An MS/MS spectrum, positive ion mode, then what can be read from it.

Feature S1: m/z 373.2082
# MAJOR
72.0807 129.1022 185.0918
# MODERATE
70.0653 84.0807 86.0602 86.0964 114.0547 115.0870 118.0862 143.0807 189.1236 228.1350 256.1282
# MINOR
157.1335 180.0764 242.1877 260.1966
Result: Ion C16H29N4O6+, likely [M+H]+ of C16H28N4O6; structure open. Eluted at 221 s.
Possible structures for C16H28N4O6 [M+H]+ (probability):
CC(=O)NC(C)C(=O)NC(C)C(=O)NC(C)C(=O)NC(C(=O)O)C(C)C (in silico), p=0.16
something else, p=0.84
Peak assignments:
260.1966: C12H26N3O3+
256.1282: C11H18N3O4+
189.1236: C8H17N2O3+
185.0918: C8H13N2O3+
180.0764: C8H10N3O2+
157.1335: C8H17N2O+
143.0807: C6H11N2O2+
129.1022: C6H13N2O+
118.0862: C5H12NO2+
115.0870: C5H11N2O+
114.0547: C5H8NO2+
86.0964: C5H12N+
86.0602: C4H8NO+
84.0807: C5H10N+
72.0807: C4H10N+
70.0653: C4H8N+

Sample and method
Organism or sample type: Mus musculus
Acquired on: Q Exactive
Preparation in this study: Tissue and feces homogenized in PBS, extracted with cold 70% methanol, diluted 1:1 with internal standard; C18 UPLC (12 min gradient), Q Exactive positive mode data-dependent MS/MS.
Genotype: wild type
Extract: 70% methanol
Material: cecum
Data set: BAAT knockout mouse metabolome
Repository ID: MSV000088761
